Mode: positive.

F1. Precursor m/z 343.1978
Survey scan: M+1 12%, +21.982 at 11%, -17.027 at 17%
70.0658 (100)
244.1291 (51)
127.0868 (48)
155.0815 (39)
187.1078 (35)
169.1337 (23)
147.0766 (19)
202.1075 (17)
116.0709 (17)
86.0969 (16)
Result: Ion C15H27N4O5+, likely [M+H]+ of C15H26N4O5; structure open. Eluted at 2.9 min. Energy setting: 35.
Assigned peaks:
- m/z 244.1291 C10H18N3O4+ (loss of C5H9NO)
- m/z 202.1075 C9H16NO4+
- m/z 187.1078 C8H15N2O3+
- m/z 169.1337 C9H17N2O+
- m/z 155.0815 C7H11N2O2+
- m/z 147.0766 C5H11N2O3+
- m/z 127.0868 C6H11N2O+
- m/z 116.0709 C5H10NO2+
- m/z 86.0969 C5H12N+
- m/z 70.0658 C4H8N+

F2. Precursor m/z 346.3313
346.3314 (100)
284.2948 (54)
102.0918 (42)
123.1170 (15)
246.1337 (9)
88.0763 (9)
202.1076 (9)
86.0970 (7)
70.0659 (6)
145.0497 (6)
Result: The ion is C20H44NO3+. Eluted at 2.9 min. Energy setting: 35.
Chance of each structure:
- 2-[2-(2-hydroxyethoxy)ethyl-tetradecylamino]ethanol, CCCCCCCCCCCCCCN(CCO)CCOCCO as [M+H]+: 0.25
- Glycol stearate, CCCCCCCCCCCCCCCCCC(=O)OCCO as [M+NH4]+: 0.03
- other: 0.72
Assigned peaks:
- m/z 346.3314 precursor
- m/z 284.2948 C18H38NO+ (loss of C2H6O2)
- m/z 123.1170 C9H15+
- m/z 102.0918 C5H12NO+
- m/z 88.0763 C4H10NO+
- m/z 86.0970 C5H12N+
- m/z 70.0659 C4H8N+

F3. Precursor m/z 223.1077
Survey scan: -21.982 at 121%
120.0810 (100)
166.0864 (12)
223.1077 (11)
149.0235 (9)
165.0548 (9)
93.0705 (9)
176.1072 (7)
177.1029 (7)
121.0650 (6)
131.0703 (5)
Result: Ion C11H15N2O3+, likely [M+H]+ of C11H14N2O3; structure open. Likely class: Carboxylic acids and derivatives. Eluted at 2.9 min. Energy setting: 35.
Chance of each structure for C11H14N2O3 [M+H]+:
- Glycyl-phenylalanine, NCC(=O)NC(Cc1ccccc1)C(=O)O: 0.30
- other: 0.70
Assigned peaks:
- m/z 223.1077 precursor
- m/z 177.1029 C10H13N2O+ (loss of CH2O2)
- m/z 166.0864 C9H12NO2+ (loss of C2H3NO)
- m/z 165.0548 C9H9O3+ (loss of C2H6N2)
- m/z 149.0235 C8H5O3+ (loss of C3H10N2)
- m/z 131.0703 C6H11O3+ (loss of C5H4N2)
- m/z 121.0650 C8H9O+
- m/z 120.0810 C8H10N+
- m/z 93.0705 C7H9+

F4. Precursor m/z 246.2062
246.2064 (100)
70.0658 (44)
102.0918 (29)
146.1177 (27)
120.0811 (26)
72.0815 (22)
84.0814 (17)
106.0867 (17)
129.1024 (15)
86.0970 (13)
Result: The ion is C13H28NO3+. Eluted at 2.9 min. Energy setting: 35.
Assigned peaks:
- m/z 246.2064 precursor
- m/z 146.1177 C7H16NO2+
- m/z 120.0811 C8H10N+
- m/z 106.0867 C4H12NO2+
- m/z 102.0918 C5H12NO+
- m/z 86.0970 C5H12N+
- m/z 84.0814 C5H10N+
- m/z 72.0815 C4H10N+
- m/z 70.0658 C4H8N+

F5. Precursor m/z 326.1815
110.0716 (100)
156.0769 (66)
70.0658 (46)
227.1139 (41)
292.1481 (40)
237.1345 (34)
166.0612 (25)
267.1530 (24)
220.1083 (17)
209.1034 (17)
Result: Ion C14H24N5O4+, likely [M+H]+ of C14H23N5O4; structure open. Likely class: Polypeptides. Eluted at 3.0 min. Energy setting: 35.
Assigned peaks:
- m/z 237.1345 C11H17N4O2+ (loss of C3H7NO2)
- m/z 227.1139 C9H15N4O3+ (loss of C5H9NO)
- m/z 220.1083 C11H14N3O2+
- m/z 209.1034 C9H13N4O2+
- m/z 166.0612 C7H8N3O2+
- m/z 156.0769 C6H10N3O2+
- m/z 110.0716 C5H8N3+
- m/z 70.0658 C4H8N+

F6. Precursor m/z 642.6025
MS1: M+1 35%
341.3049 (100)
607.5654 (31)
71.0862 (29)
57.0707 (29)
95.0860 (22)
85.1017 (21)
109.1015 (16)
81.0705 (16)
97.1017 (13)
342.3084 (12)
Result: [M+NH4]+ of DG 18:0_18:0, C39H76O5 (rule-based lipid annotation). Eluted at 3.0 min. Energy setting: 35.
Assigned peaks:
- m/z 341.3049 C21H41O3+
- m/z 109.1015 C8H13+
- m/z 97.1017 C7H13+
- m/z 95.0860 C7H11+
- m/z 85.1017 C6H13+
- m/z 81.0705 C6H9+
- m/z 71.0862 C5H11+
- m/z 57.0707 C4H9+

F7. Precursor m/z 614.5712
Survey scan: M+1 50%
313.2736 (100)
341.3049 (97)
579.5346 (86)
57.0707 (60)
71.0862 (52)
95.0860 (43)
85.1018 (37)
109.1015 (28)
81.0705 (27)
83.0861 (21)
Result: Head-group and chain ions give diacylglycerol: DG 16:0_18:0, C37H72O5, [M+NH4]+. Eluted at 3.0 min. Energy setting: 35.
Assigned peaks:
- m/z 579.5346 C37H71O4+ (loss of H2O + NH3)
- m/z 341.3049 C21H41O3+
- m/z 313.2736 C19H37O3+
- m/z 109.1015 C8H13+
- m/z 95.0860 C7H11+
- m/z 85.1018 C6H13+
- m/z 83.0861 C6H11+
- m/z 81.0705 C6H9+
- m/z 71.0862 C5H11+
- m/z 57.0707 C4H9+

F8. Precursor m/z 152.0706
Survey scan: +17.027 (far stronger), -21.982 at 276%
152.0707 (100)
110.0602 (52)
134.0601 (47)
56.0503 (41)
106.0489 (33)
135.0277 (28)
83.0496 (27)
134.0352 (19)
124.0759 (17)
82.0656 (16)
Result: The ion is C8H10NO2+. Eluted at 3.1 min. Energy setting: 35.
Chance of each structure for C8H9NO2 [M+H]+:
- Acetaminophen, CC(=O)Nc1ccc(O)cc1: 0.31
- 8-methyl-6,7-dihydropyrrolizine-1,5-dione, CC12CCC(=O)N1C=CC2=O: 0.08
- other: 0.61
Assigned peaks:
- m/z 152.0707 precursor
- m/z 134.0601 C8H8NO+ (loss of H2O)
- m/z 124.0759 C7H10NO+ (loss of CO)
- m/z 110.0602 C6H8NO+ (loss of C2H2O)
- m/z 83.0496 C5H7O+ (loss of C3H3NO)
- m/z 82.0656 C5H8N+ (loss of C3H2O2)
- m/z 56.0503 C3H6N+ (loss of C5H4O2)

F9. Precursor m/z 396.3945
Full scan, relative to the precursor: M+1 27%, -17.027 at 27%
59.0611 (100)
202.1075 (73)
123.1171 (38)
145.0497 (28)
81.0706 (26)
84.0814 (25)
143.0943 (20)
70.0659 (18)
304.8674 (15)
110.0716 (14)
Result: The ion is C24H50N3O+. This ion alone may not settle the call. Eluted at 3.1 min. Energy setting: 35.
Assigned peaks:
- m/z 123.1171 C9H15+
- m/z 110.0716 C5H8N3+
- m/z 84.0814 C5H10N+
- m/z 81.0706 C6H9+
- m/z 70.0659 C4H8N+
- m/z 59.0611 C2H7N2+

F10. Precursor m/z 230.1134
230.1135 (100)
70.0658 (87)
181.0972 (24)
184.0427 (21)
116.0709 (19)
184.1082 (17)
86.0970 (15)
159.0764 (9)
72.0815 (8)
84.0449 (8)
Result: Ion C9H16N3O4+, likely [M+H]+ of C9H15N3O4; structure open. Eluted at 3.1 min. Energy setting: 35.
Assigned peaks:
- m/z 230.1135 precursor
- m/z 184.1082 C8H14N3O2+ (loss of CH2O2)
- m/z 159.0764 C6H11N2O3+ (loss of C3H5NO)
- m/z 116.0709 C5H10NO2+
- m/z 86.0970 C5H12N+
- m/z 84.0449 C4H6NO+
- m/z 72.0815 C4H10N+
- m/z 70.0658 C4H8N+

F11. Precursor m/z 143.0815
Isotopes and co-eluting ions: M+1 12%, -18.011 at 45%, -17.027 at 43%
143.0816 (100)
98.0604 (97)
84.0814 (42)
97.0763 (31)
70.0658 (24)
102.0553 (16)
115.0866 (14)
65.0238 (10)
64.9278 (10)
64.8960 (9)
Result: The ion is C6H11N2O2+. Eluted at 3.2 min. Energy setting: 35.
Assigned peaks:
- m/z 143.0816 precursor
- m/z 115.0866 C5H11N2O+ (loss of CO)
- m/z 102.0553 C4H8NO2+ (loss of C2H3N)
- m/z 98.0604 C5H8NO+ (loss of CH3NO)
- m/z 97.0763 C5H9N2+ (loss of CH2O2)
- m/z 84.0814 C5H10N+ (loss of CHNO2)
- m/z 70.0658 C4H8N+ (loss of C2H3NO2)

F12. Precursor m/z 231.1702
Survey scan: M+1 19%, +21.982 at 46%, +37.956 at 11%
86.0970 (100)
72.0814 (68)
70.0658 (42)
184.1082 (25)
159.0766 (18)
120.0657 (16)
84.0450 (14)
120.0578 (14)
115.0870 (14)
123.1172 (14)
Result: Ion C11H23N2O3+, likely [M+H]+ of C11H22N2O3; structure open. Likely class: Carboxylic acids and derivatives. Eluted at 3.2 min. Energy setting: 35.
Chance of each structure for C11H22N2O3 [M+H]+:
- Leucylvaline, CC(C)CC(N)C(=O)NC(C(=O)O)C(C)C: 0.04
- ValylIsoleucine, CCC(C)C(NC(=O)C(N)C(C)C)C(=O)O: 0.04
- Valylleucine, CC(C)CC(NC(=O)C(N)C(C)C)C(=O)O: 0.03
- other: 0.89
Assigned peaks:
- m/z 159.0766 C6H11N2O3+ (loss of C5H12)
- m/z 123.1172 C9H15+
- m/z 120.0657 C4H10NO3+
- m/z 120.0578 C8H8O+•
- m/z 115.0870 C5H11N2O+
- m/z 86.0970 C5H12N+
- m/z 84.0450 C4H6NO+
- m/z 72.0814 C4H10N+
- m/z 70.0658 C4H8N+

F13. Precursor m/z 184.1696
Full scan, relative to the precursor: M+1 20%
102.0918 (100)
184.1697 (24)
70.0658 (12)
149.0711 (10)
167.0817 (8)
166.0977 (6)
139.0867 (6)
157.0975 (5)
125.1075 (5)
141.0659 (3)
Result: The ion is C11H22NO+. This ion alone may not settle the call. Eluted at 3.4 min. Energy setting: 35.
Assigned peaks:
- m/z 184.1697 precursor
- m/z 102.0918 C5H12NO+ (loss of C6H10)
- m/z 70.0658 C4H8N+

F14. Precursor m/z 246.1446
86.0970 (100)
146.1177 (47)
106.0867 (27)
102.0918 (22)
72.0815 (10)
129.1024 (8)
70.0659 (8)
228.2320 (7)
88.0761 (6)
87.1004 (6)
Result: The ion is C10H20N3O4+. Eluted at 3.6 min. Energy setting: 35.
Assigned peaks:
- m/z 146.1177 C7H16NO2+
- m/z 129.1024 C6H13N2O+
- m/z 106.0867 C4H12NO2+
- m/z 102.0918 C5H12NO+
- m/z 88.0761 C4H10NO+
- m/z 86.0970 C5H12N+
- m/z 72.0815 C4H10N+
- m/z 70.0659 C4H8N+

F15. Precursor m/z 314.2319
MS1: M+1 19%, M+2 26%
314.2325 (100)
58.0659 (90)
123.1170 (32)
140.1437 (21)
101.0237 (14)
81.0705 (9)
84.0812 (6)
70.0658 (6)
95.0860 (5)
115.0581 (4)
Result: The ion is C17H32NO4+. Likely class: Fatty Acyls. Eluted at 3.6 min. Energy setting: 35.
Assigned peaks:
- m/z 314.2325 precursor
- m/z 140.1437 C9H18N+
- m/z 123.1170 C9H15+
- m/z 101.0237 C4H5O3+
- m/z 95.0860 C7H11+
- m/z 84.0812 C5H10N+
- m/z 81.0705 C6H9+
- m/z 70.0658 C4H8N+
- m/z 58.0659 C3H8N+

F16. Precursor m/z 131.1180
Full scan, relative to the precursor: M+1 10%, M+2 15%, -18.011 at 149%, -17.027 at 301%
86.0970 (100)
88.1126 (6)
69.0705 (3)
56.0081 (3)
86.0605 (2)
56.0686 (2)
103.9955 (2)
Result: The ion is C6H15N2O+. Eluted at 3.7 min. Energy setting: 35.
Chance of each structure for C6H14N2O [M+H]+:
- isoleucinamide, CCC(C)C(N)C(N)=O: 0.20
- CC(C)CC(N)C(N)=O: 0.13
- other: 0.67
Assigned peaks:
- m/z 88.1126 C5H14N+ (loss of HNCO)
- m/z 86.0970 C5H12N+ (loss of CH3NO)

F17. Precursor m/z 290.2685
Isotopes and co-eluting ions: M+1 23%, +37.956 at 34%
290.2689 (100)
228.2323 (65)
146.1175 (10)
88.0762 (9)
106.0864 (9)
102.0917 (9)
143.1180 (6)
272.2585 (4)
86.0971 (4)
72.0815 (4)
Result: The ion is C16H36NO3+. Eluted at 3.7 min. Energy setting: 35.
Assigned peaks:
- m/z 290.2689 precursor
- m/z 272.2585 C16H34NO2+ (loss of H2O)
- m/z 228.2323 C14H30NO+ (loss of C2H6O2)
- m/z 146.1175 C7H16NO2+
- m/z 106.0864 C4H12NO2+
- m/z 102.0917 C5H12NO+
- m/z 88.0762 C4H10NO+
- m/z 86.0971 C5H12N+
- m/z 72.0815 C4H10N+

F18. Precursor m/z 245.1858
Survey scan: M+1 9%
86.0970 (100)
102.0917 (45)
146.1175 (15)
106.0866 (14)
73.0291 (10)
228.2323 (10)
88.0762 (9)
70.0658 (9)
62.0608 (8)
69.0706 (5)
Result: Ion C12H25N2O3+, likely [M+H]+ of C12H24N2O3; structure open. Likely class: Carboxylic acids and derivatives. Eluted at 3.9 min. Energy setting: 35.
Chance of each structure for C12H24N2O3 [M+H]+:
- H-Leu-Ile-OH, CCC(C)C(NC(=O)C(N)CC(C)C)C(=O)O: 0.04
- Isoleucylisoleucine, CCC(C)C(N)C(=O)NC(C(=O)O)C(C)CC: 0.03
- Leucylleucine, CC(C)CC(N)C(=O)NC(CC(C)C)C(=O)O: 0.03
- other: 0.90
Assigned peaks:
- m/z 146.1175 C7H16NO2+ (loss of C5H9NO)
- m/z 106.0866 C4H12NO2+
- m/z 102.0917 C5H12NO+
- m/z 88.0762 C4H10NO+
- m/z 86.0970 C5H12N+
- m/z 73.0291 C3H5O2+
- m/z 70.0658 C4H8N+
- m/z 69.0706 C5H9+
- m/z 62.0608 C2H8NO+

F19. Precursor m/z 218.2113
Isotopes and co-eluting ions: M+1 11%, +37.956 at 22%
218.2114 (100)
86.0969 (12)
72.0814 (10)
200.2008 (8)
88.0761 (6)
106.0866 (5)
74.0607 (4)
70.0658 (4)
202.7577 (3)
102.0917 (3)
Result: Ion C12H28NO2+, likely [M+H]+ of C12H27NO2; structure open. Eluted at 3.9 min. Energy setting: 35.
Chance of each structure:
- 2-[2-hydroxyethyl(octyl)amino]ethanol, CCCCCCCCN(CCO)CCO as [M+H]+: 0.11
- Dodecanoic acid, CCCCCCCCCCCC(=O)O as [M+NH4]+: 0.05
- other: 0.84
Assigned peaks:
- m/z 218.2114 precursor
- m/z 200.2008 C12H26NO+ (loss of H2O)
- m/z 106.0866 C4H12NO2+
- m/z 102.0917 C5H12NO+
- m/z 88.0761 C4H10NO+
- m/z 86.0969 C5H12N+
- m/z 74.0607 C3H8NO+
- m/z 72.0814 C4H10N+
- m/z 70.0658 C4H8N+

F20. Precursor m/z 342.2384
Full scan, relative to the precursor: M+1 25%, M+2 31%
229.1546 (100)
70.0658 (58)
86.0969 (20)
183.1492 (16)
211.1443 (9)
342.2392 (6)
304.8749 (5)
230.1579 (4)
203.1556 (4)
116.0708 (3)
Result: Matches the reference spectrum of diprotin A. Formula C17H31N3O4, ion [M+H]+, structure NC(C(=O)N1CCCC1C(=O)NC(C(=O)O)C(C)CC)C(C)CC. Stereochemistry is not determined. Belongs to Organic acids and derivatives / Carboxylic acids and derivatives. Eluted at 3.9 min. Energy setting: 35.
Assigned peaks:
- m/z 342.2392 precursor
- m/z 229.1546 C11H21N2O3+
- m/z 211.1443 C11H19N2O2+
- m/z 183.1492 C10H19N2O+
- m/z 116.0708 C5H10NO2+
- m/z 86.0969 C5H12N+
- m/z 70.0658 C4H8N+

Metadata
Species: Bacteroides thetaiotaomicron
Mass spectrometer: Thermo Q-Exactive HF
Treatment: 13C-labelled inulin tracer
Method: HILIC-HRMS
Strain: ATCC 29148
Time: 24 h
Material: microbial cells
This injection: sample source: Bacteroides thetaiotaomicron cells
Data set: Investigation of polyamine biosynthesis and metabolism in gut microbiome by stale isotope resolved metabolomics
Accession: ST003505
